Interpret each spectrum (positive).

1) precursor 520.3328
[89.0598, 1000] [C4H9O2+] [133.0859, 683] [C6H13O3+] [177.1121, 201] [C8H17O4+] [70.0655, 145] [86.0965, 98] [87.0441, 92] [C4H7O2+] [72.0810, 56] [503.3046, 33] [247.1120, 30] [120.0811, 25] [131.0706, 24] [327.2035, 22] [84.0808, 21]
What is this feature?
Ion formula C22H50NO12+; adduct and structure open. Likely class: Organooxygen compounds. Confidence 0.98. It comes off at 172 s.

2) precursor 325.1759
[126.0914, 1000] [C7H12NO+] [83.0857, 298] [C6H11+] [182.0813, 131] [C9H12NO3+] [164.0706, 100] [C9H10NO2+] [55.0548, 100] [C4H7+] [136.0756, 81] [C8H10NO+] [165.0549, 75] [C9H9O3+] [200.0917, 46] [C9H14NO4+] [183.0657, 37] [127.0947, 32] [137.0599, 30] [325.1733, 22] [C16H25N2O5+ (precursor)]
Annotation?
Ion formula probably C16H25N2O5+. Confidence 0.58. It comes off at 173 s.

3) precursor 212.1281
[194.1176, 1000] [C11H16NO2+ (H2O lost)] [166.0871, 270] [C9H12NO2+ (C2H6O lost)] [126.0915, 201] [C7H12NO+ (C4H6O2 lost)] [166.1227, 174] [C10H16NO+ (CH2O2 lost)] [138.1278, 170] [C9H16N+ (C2H2O3 lost)] [83.0857, 167] [C6H11+] [55.0547, 156] [C4H7+] [88.0756, 75] [C4H10NO+] [166.0284, 73] [212.1278, 69] [C11H18NO3+ (precursor)] [91.0542, 64] [C7H7+] [124.1122, 62] [C8H14N+ (C3H4O3 lost)] [152.1069, 56] [C9H14NO+ (C2H4O2 lost)] [149.0600, 43] [C9H9O2+ (C2H9NO lost)] [125.0587, 43] [97.1016, 43] [C7H13+] [98.0601, 39] [70.0659, 33]
Identity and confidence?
Likely formula C11H17NO3 ([M+H]+, ion C11H18NO3+). Confidence 0.82. It comes off at 175 s.

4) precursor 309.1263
[174.0585, 1000] [C7H12NO2S+] [128.0529, 769] [C6H10NS+] [309.1263, 481] [C15H21N2O3S+ (precursor)] [100.0393, 168] [C4H6NO2+] [136.0757, 161] [C8H10NO+] [263.1210, 149] [C14H19N2OS+ (CH2O2 lost)] [177.1023, 137] [C10H13N2O+] [59.0608, 113] [C2H7N2+] [91.0543, 103] [C7H7+] [146.0635, 88] [C6H12NOS+] [175.0620, 40] [87.0264, 36] [164.0532, 31] [104.0530, 30] [102.0372, 25] [129.0565, 24]
Which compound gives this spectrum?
Ion formula C15H21N2O3S+; adduct and structure open. Likely class: Carboxylic acids and derivatives. Confidence 1.00. It comes off at 176 s.

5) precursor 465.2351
[120.0808, 1000] [C8H10N+] [86.0966, 621] [C5H12N+] [279.1700, 241] [C15H23N2O3+] [72.0810, 222] [C4H10N+] [70.0655, 181] [C4H8N+] [187.0715, 171] [C7H11N2O4+] [159.0767, 129] [C6H11N2O3+] [129.1022, 70] [C6H13N2O+] [84.0809, 51] [C5H10N+] [56.0502, 49] [C3H6N+] [147.1125, 49] [C6H15N2O2+] [84.0445, 47] [C4H6NO+] [102.0547, 46] [C4H8NO2+] [110.0713, 43] [C5H8N3+] [351.8950, 43] [152.0345, 40] [C7H6NO3+] [378.7553, 39] [126.0912, 38]
Annotation?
Likely formula C22H32N4O7 ([M+H]+, ion C22H33N4O7+). Likely class: Polypeptides. Confidence 0.96. It comes off at 177 s.

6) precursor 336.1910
[143.1180, 1000] [C7H15N2O+] [86.0965, 635] [C5H12N+] [120.0808, 456] [C8H10N+] [166.0864, 347] [C9H12NO2+] [171.1128, 231] [C8H15N2O2+] [217.0646, 43] [70.0654, 41] [C4H8N+] [210.1125, 41] [C11H16NO3+] [220.0424, 21]
Annotation?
Likely formula C17H25N3O4 ([M+H]+, ion C17H26N3O4+). Confidence 0.99. It comes off at 180 s.
Candidates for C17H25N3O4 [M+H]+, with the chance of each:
  Gly-Leu-Phe, CC(C)CC(NC(=O)CN)C(=O)NC(Cc1ccccc1)C(=O)O 0.20
  Leu-Gly-Phe, CC(C)CC(N)C(=O)NCC(=O)NC(Cc1ccccc1)C(=O)O 0.05
  Val-Ala-Phe, CC(NC(=O)C(N)C(C)C)C(=O)NC(Cc1ccccc1)C(=O)O 0.04
  none of these 0.71

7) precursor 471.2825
[86.0965, 1000] [C5H12N+] [243.1337, 524] [C11H19N2O4+] [70.0654, 321] [C4H8N+] [215.1397, 262] [C10H19N2O3+] [116.0708, 205] [C5H10NO2+] [229.1545, 202] [C11H21N2O3+] [72.0811, 146] [C4H10N+] [120.0809, 88] [C8H10N+] [84.0810, 81] [C5H10N+] [136.0757, 80] [C8H10NO+] [129.1023, 71] [C6H13N2O+] [356.2175, 55] [C17H30N3O5+] [175.8768, 39] [247.8960, 38] [348.8645, 37] [202.1546, 33] [51.0588, 28]
Best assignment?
Likely formula C22H38N4O7 ([M+H]+, ion C22H39N4O7+). Confidence 0.98. It comes off at 180 s.

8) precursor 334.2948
[334.2951, 1000] [C18H40NO4+ (precursor)] [316.2843, 561] [C18H38NO3+ (H2O lost)] [280.2631, 520] [C18H34NO+ (3 H2O lost)] [298.2736, 463] [C18H36NO2+ (2 H2O lost)] [95.0855, 264] [C7H11+] [81.0700, 249] [C6H9+] [109.1013, 203] [C8H13+] [210.1129, 178] [67.0545, 166] [C5H7+] [70.0655, 143] [C4H8N+] [180.1022, 142] [86.0966, 129] [C5H12N+] [107.0856, 124] [C8H11+] [123.1172, 123] [C9H15+] [135.1170, 111] [C10H15+] [262.2538, 105] [C18H32N+ (H8O4 lost)] [121.1008, 104] [C9H13+] [93.0697, 100] [C7H9+]
Best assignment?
Ion formula probably C18H40NO4+. Confidence 0.70. It comes off at 181 s.

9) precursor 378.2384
[86.0965, 1000] [C5H12N+] [185.1648, 733] [C10H21N2O+] [72.0811, 382] [C4H10N+] [213.1598, 276] [C11H21N2O2+] [166.0863, 80] [C9H12NO2+] [120.0808, 71] [C8H10N+] [265.1545, 55] [C14H21N2O3+] [253.1178, 47] [C12H17N2O4+] [186.1680, 40] [69.0702, 32] [87.0998, 27] [70.0654, 27] [235.1078, 23]
Best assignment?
Likely formula C20H31N3O4 ([M+H]+, ion C20H32N3O4+). Likely class: Polypeptides. Confidence 1.00. It comes off at 181 s.
Candidates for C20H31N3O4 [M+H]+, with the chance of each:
  Ile-Val-Phe, CCC(C)C(N)C(=O)NC(C(=O)NC(Cc1ccccc1)C(=O)O)C(C)C 0.44
  Leu-Val-Phe, CC(C)CC(N)C(=O)NC(C(=O)NC(Cc1ccccc1)C(=O)O)C(C)C 0.04
  Val-Ile-Phe, CCC(C)C(NC(=O)C(N)C(C)C)C(=O)NC(Cc1ccccc1)C(=O)O 0.03
  none of these 0.49

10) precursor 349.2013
[331.1902, 1000] [C20H27O4+ (H2O lost)] [147.1169, 968] [C11H15+] [349.2007, 685] [C20H29O5+ (precursor)] [105.0699, 566] [C8H9+] [313.1799, 399] [C20H25O3+ (2 H2O lost)] [249.1632, 399] [C19H21+] [119.0855, 328] [C9H11+] [267.1756, 299] [C19H23O+ (CH6O4 lost)] [319.1904, 287] [C19H27O4+ (CH2O lost)] [295.1685, 280] [C20H23O2+ (3 H2O lost)] [107.0856, 269] [C8H11+] [145.1010, 236] [C11H13+] [301.1793, 235] [C19H25O3+ (CH4O2 lost)] [81.0699, 222] [C6H9+] [157.1008, 208] [C12H13+] [131.0854, 201] [C10H11+] [93.0698, 196] [C7H9+] [255.2107, 179]
Annotation?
The ion is best explained as C20H29O5+. It comes off at 183 s.

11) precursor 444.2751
[444.2741, 1000] [C26H38NO5+ (precursor)] [426.2640, 551] [C26H36NO4+ (H2O lost)] [86.0963, 194] [C5H12N+] [72.0810, 98] [C4H10N+] [70.0654, 90] [C4H8N+] [84.0809, 82] [C5H10N+] [427.2645, 36] [129.1022, 33] [116.0705, 30] [C5H10NO2+] [237.7301, 21] [260.9663, 18] [241.9188, 18] [245.1862, 18] [84.0442, 18] [141.9668, 18] [81.0343, 17] [426.4716, 17]
Best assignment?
C26H38NO5+ fits the precursor and fragments; [M+H]+ of C26H37NO5. Structure not assigned. It comes off at 183 s.

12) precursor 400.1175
[400.1176, 1000] [C16H22N3O7S+ (precursor)] [354.1120, 814] [C15H20N3O5S+ (CH2O2 lost)] [355.1165, 101] [327.1013, 77] [C14H19N2O5S+ (C2H3NO2 lost)] [86.0964, 63] [C5H12N+] [288.1339, 49] [C15H18N3O3+] [339.1010, 48] [C15H19N2O5S+ (CH3NO2 lost)] [70.0654, 43] [C4H8N+] [84.0809, 38] [C5H10N+] [274.1552, 32] [126.0916, 30] [72.0811, 19]
Best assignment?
Best formula C16H21N3O7S as [M+H]+; not identified further. It comes off at 185 s.

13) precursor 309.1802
[126.0914, 1000] [C7H12NO+] [291.1698, 524] [C16H23N2O3+ (H2O lost)] [83.0857, 332] [C6H11+] [166.0864, 329] [C9H12NO2+] [55.0547, 118] [C4H7+] [309.1800, 103] [C16H25N2O4+ (precursor)] [292.1751, 47] [138.0914, 43] [C8H12NO+] [127.0949, 39] [164.0705, 35] [165.0743, 33] [184.0973, 27] [151.0758, 27]
What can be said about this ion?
Formula C16H24N2O4 ([M+H]+), rings plus double bonds: 6. No structure assigned. It comes off at 185 s.

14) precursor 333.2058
[315.1955, 1000] [C20H27O3+ (H2O lost)] [333.2070, 262] [C20H29O4+ (precursor)] [157.1017, 215] [C12H13+] [84.0810, 195] [316.1981, 193] [251.1804, 190] [C19H23+ (CH6O4 lost)] [297.1855, 172] [C20H25O2+ (2 H2O lost)] [269.1892, 111] [C19H25O+ (CH2O2 + H2O lost)] [133.1017, 104] [C10H13+] [81.0702, 95] [C6H9+] [119.0856, 90] [C9H11+] [131.0856, 86] [C10H11+] [93.0697, 86] [C7H9+] [121.1007, 84] [C9H13+] [95.0859, 80] [C7H11+] [147.1167, 79] [C11H15+] [86.0965, 76] [145.1013, 72] [C11H13+]
What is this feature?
Precursor ion composition C20H29O4+; no structure assigned. It comes off at 189 s.

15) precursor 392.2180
[392.2171, 1000] [C20H30N3O5+ (precursor)] [149.0235, 600] [C8H5O3+] [267.1337, 491] [C13H19N2O4+] [249.1233, 435] [C13H17N2O3+] [168.1019, 319] [C9H14NO2+] [194.1051, 292] [C10H14N2O2+•] [321.1815, 203] [C17H25N2O4+ (C3H5NO lost)] [221.1289, 182] [C12H17N2O2+] [108.0807, 112] [C7H10N+] [126.0913, 109] [C7H12NO+] [303.1702, 105] [C17H23N2O3+ (C3H7NO2 lost)] [83.0859, 99] [C6H11+] [150.0913, 84] [C9H12NO+] [71.0859, 78] [C5H11+] [150.0273, 71] [180.1019, 62] [C10H14NO2+] [55.0547, 59] [C4H7+] [134.0964, 59] [C9H12N+]
What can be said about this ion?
Ion formula probably C20H30N3O5+. Confidence 0.54. It comes off at 190 s.

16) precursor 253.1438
[193.1223, 1000] [C12H17O2+ (C2H4O2 lost)] [135.0804, 749] [C9H11O+] [235.1325, 348] [C14H19O3+ (H2O lost)] [253.1427, 241] [C14H21O4+ (precursor)] [217.1220, 212] [C14H17O2+ (2 H2O lost)] [195.1014, 180] [C11H15O3+ (C3H6O lost)] [189.1272, 156] [C13H17O+ (CH2O2 + H2O lost)] [101.0233, 120] [C4H5O3+] [111.0803, 113] [C7H11O+] [175.1115, 111] [C12H15O+ (C2H6O3 lost)] [249.0913, 108] [110.0602, 50] [55.0547, 45] [C4H7+] [83.0490, 44] [C5H7O+] [207.1380, 44] [C13H19O2+ (CH2O2 lost)] [163.0750, 38] [136.0841, 37] [193.0857, 37]
Identity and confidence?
Likely formula C14H20O4 ([M+H]+, ion C14H21O4+). Confidence 0.89. It comes off at 192 s.

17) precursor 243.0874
[243.0877, 1000] [C12H11N4O2+ (precursor)] [216.0767, 203] [C11H10N3O2+ (HCN lost)] [172.0872, 146] [C10H10N3+ (C2HNO2 lost)] [200.0815, 45] [C11H10N3O+ (HNCO lost)] [171.0480, 22] [162.0070, 18] [84.0809, 15] [86.0961, 15] [198.0646, 14] [143.9969, 13] [159.9681, 12] [97.0647, 11] [82.8817, 11] [53.0577, 8]
What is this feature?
Best structure, with high confidence: lumichrome, Cc1cc2nc3[nH]c(=O)[nH]c(=O)c3nc2cc1C (C12H10N4O2, [M+H]+). Likely class: Pteridines and derivatives. Confidence 0.92. It comes off at 193 s.
Candidates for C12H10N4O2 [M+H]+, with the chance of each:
  lumichrome, Cc1cc2nc3[nH]c(=O)[nH]c(=O)c3nc2cc1C 0.92
  none of these 0.08

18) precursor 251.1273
[193.0858, 1000] [C11H13O3+ (C3H6O lost)] [191.1066, 891] [C12H15O2+ (C2H4O2 lost)] [149.0963, 633] [C10H13O+] [205.1355, 243] [233.1171, 188] [C14H17O3+ (H2O lost)] [151.0755, 150] [C9H11O2+] [251.1267, 139] [C14H19O4+ (precursor)] [149.0707, 121] [80.0496, 65] [147.0804, 62] [C10H11O+] [207.1430, 58] [69.0701, 51] [C5H9+] [59.0497, 48] [C3H7O+] [98.0964, 46] [194.0892, 45] [94.0650, 45] [137.0701, 43] [56.9652, 42]
Identity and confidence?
Likely formula C14H18O4 ([M+H]+, ion C14H19O4+). Confidence 0.91. It comes off at 194 s.

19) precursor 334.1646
[281.1168, 1000] [C18H17O3+ (2 H2O + NH3 lost)] [133.0648, 526] [C9H9O+] [107.0491, 320] [C7H7O+] [187.0754, 279] [C12H11O2+] [263.1064, 201] [C18H15O2+ (H9NO3 lost)] [205.0859, 143] [C12H13O3+] [282.1203, 115] [145.0647, 98] [C10H9O+] [161.0598, 78] [C10H9O2+] [239.1063, 60] [C16H15O2+ (C2H9NO3 lost)] [179.0703, 37] [316.1925, 31] [159.0805, 25] [134.0680, 23]
What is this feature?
Likely formula C18H20O5 ([M+NH4]+, ion C18H24NO5+). Confidence 0.99. It comes off at 195 s.

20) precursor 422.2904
[422.2924, 1000] [C24H40NO5+ (precursor)] [404.2793, 381] [C24H38NO4+ (H2O lost)] [70.0654, 371] [C4H8N+] [84.0809, 296] [C5H10N+] [86.0965, 288] [C5H12N+] [126.0915, 103] [C7H12NO+] [81.0700, 101] [C6H9+] [180.1022, 99] [C10H14NO2+] [377.0656, 99] [95.0855, 89] [C7H11+] [107.0853, 81] [C8H11+] [157.1014, 72] [C12H13+] [351.2302, 71] [302.1432, 71] [262.1219, 71] [72.0814, 68] [C4H10N+] [378.7758, 68] [122.0272, 66]
What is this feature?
Ion formula probably C24H40NO5+. Confidence 0.81. It comes off at 195 s.

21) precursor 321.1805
[168.1019, 1000] [C9H14NO2+] [108.0807, 721] [C7H10N+] [196.0968, 661] [C10H14NO3+] [150.0914, 470] [C9H12NO+] [126.0914, 387] [C7H12NO+] [180.1017, 385] [C10H14NO2+] [303.1696, 306] [C17H23N2O3+ (H2O lost)] [178.0864, 265] [C10H12NO2+] [136.0757, 247] [C8H10NO+] [275.1755, 207] [C16H23N2O2+ (CH2O2 lost)] [83.0855, 173] [C6H11+] [261.1593, 135] [C15H21N2O2+ (C2H4O2 lost)] [321.1767, 115] [233.1655, 96] [C14H21N2O+ (C3H4O3 lost)] [216.1018, 54] [C13H14NO2+] [55.0548, 52] [C4H7+] [285.1614, 37] [195.1122, 32]
What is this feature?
Ion formula probably C17H25N2O4+. Confidence 0.78. It comes off at 196 s.

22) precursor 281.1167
[281.1166, 1000] [C18H17O3+ (precursor)] [107.0491, 893] [C7H7O+] [187.0750, 363] [C12H11O2+ (C6H6O lost)] [133.0647, 328] [C9H9O+] [263.1057, 269] [C18H15O2+ (H2O lost)] [161.0602, 264] [C10H9O2+] [145.0645, 219] [C10H9O+] [239.1067, 79] [C16H15O2+ (C2H2O lost)] [120.0805, 63] [121.0846, 49] [86.0964, 38] [84.0807, 38] [55.0546, 29]
Best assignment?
Ion formula C18H17O3+; adduct and structure open. Confidence 1.00. It comes off at 196 s.

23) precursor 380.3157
[380.3161, 1000] [C23H42NO3+ (precursor)] [91.0543, 281] [C7H7+] [288.2533, 124] [C16H34NO3+ (C7H8 lost)] [58.0656, 71] [C3H8N+] [180.1020, 69] [C10H14NO2+] [254.2480, 46] [C16H32NO+] [86.0965, 42] [C5H12N+] [270.2426, 42] [C16H32NO2+] [272.2577, 20] [C16H34NO2+] [67.0544, 16] [C5H7+] [81.0699, 16] [C6H9+] [116.0706, 15] [C5H10NO2+] [72.0809, 15] [C4H10N+] [83.0855, 13] [C6H11+] [93.0699, 12] [C7H9+] [145.1004, 12] [C11H13+] [119.0855, 12] [C9H11+] [109.1017, 11]
Annotation?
Ion formula C23H42NO3+; adduct and structure open. Confidence 0.99. It comes off at 197 s.

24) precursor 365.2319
[311.1996, 1000] [C21H27O2+ (3 H2O lost)] [329.2120, 675] [C21H29O3+ (2 H2O lost)] [365.2346, 558] [C21H33O5+ (precursor)] [293.1889, 440] [C21H25O+ (H8O4 lost)] [347.2228, 357] [C21H31O4+ (H2O lost)] [107.0854, 164] [C8H11+] [93.0701, 161] [C7H9+] [70.0655, 145] [81.0700, 135] [C6H9+] [119.0858, 135] [C9H11+] [95.0855, 133] [C7H11+] [145.1010, 128] [C11H13+] [175.1123, 128] [C12H15O+] [171.1164, 128] [C13H15+] [84.0810, 120] [105.0699, 120] [C8H9+] [131.0851, 115] [C10H11+] [193.1211, 113]
Which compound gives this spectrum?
Formula only (level 4): ion C21H33O5+; adduct uncertain. It comes off at 198 s.

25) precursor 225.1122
[137.0598, 1000] [C8H9O2+ (C4H8O2 lost)] [207.1018, 237] [C12H15O3+ (H2O lost)] [179.1066, 234] [C11H15O2+ (CH2O2 lost)] [161.0960, 175] [C11H13O+ (CH2O2 + H2O lost)] [162.0074, 88] [84.9597, 57] [55.0547, 43] [C4H7+] [138.0631, 37] [125.0599, 37] [165.0913, 34] [143.9971, 22] [137.0961, 21] [208.1052, 21]
What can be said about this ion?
Likely formula C12H16O4 ([M+H]+, ion C12H17O4+). Confidence 0.99. It comes off at 198 s.

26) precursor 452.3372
[180.1019, 1000] [C10H14NO2+] [398.3065, 449] [C26H40NO2+ (3 H2O lost)] [416.3171, 393] [C26H42NO3+ (2 H2O lost)] [434.3291, 331] [380.2958, 308] [C26H38NO+ (H8O4 lost)] [452.3388, 305] [C26H46NO5+ (precursor)] [126.0913, 180] [C7H12NO+] [86.0964, 132] [C5H12N+] [70.0655, 127] [C4H8N+] [84.0808, 122] [C5H10N+] [81.0700, 110] [C6H9+] [251.1794, 68] [181.1043, 54] [128.1069, 49] [C7H14NO+] [121.1008, 48] [C9H13+] [345.2583, 46] [157.1008, 46] [C12H13+] [95.0856, 45] [C7H11+]
Annotation?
Likely formula C26H45NO5 ([M+H]+, ion C26H46NO5+). Confidence 0.73. It comes off at 199 s.

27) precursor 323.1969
[168.1020, 1000] [C9H14NO2+] [108.0808, 652] [C7H10N+] [180.1019, 604] [C10H14NO2+] [166.0863, 191] [C9H12NO2+] [305.1856, 173] [C17H25N2O3+ (H2O lost)] [245.1650, 117] [C15H21N2O+ (C2H6O3 lost)] [138.0914, 107] [C8H12NO+] [156.1019, 76] [C8H14NO2+] [150.0913, 58] [C9H12NO+] [169.1051, 45] [124.0756, 44] [C7H10NO+] [95.0854, 37] [181.1056, 25]
Which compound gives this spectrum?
Ion formula probably C17H27N2O4+. Confidence 0.64. It comes off at 202 s.

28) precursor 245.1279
[245.1290, 1000] [C14H17N2O2+ (precursor)] [161.0960, 678] [C11H13O+ (C3H4N2O lost)] [86.0965, 375] [C5H12N+] [176.9721, 251] [56.9653, 114] [85.0398, 109] [C3H5N2O+] [121.1009, 102] [C9H13+] [95.0855, 102] [C7H11+] [147.1170, 83] [C11H15+ (C3H2N2O2 lost)] [204.0904, 79] [C11H12N2O2+•] [185.1340, 77] [231.9227, 74]
What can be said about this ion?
Ion formula C14H17N2O2+; adduct and structure open. Confidence 0.99. It comes off at 203 s.

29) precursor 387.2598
[86.0965, 1000] [C5H12N+] [387.2612, 652] [C18H35N4O5+ (precursor)] [270.1812, 583] [C13H24N3O3+] [180.1015, 251] [C10H14NO2+] [211.1442, 160] [C11H19N2O2+] [256.1655, 140] [C12H22N3O3+] [370.2340, 118] [C18H32N3O5+ (NH3 lost)] [224.1757, 110] [C12H22N3O+] [228.1707, 95] [C11H22N3O2+] [72.0810, 94] [C4H10N+] [369.2430, 87] [231.1705, 71] [C11H23N2O3+] [257.1495, 41] [C12H21N2O4+] [84.0807, 39] [126.0913, 37] [95.0856, 33] [81.0701, 32] [118.0859, 31]
Which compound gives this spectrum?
Likely formula C18H34N4O5 ([M+H]+, ion C18H35N4O5+). Likely class: Carboxylic acids and derivatives. Confidence 0.97. It comes off at 203 s.

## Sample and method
Species: Rattus norvegicus
Mass spectrometer: maXis
Study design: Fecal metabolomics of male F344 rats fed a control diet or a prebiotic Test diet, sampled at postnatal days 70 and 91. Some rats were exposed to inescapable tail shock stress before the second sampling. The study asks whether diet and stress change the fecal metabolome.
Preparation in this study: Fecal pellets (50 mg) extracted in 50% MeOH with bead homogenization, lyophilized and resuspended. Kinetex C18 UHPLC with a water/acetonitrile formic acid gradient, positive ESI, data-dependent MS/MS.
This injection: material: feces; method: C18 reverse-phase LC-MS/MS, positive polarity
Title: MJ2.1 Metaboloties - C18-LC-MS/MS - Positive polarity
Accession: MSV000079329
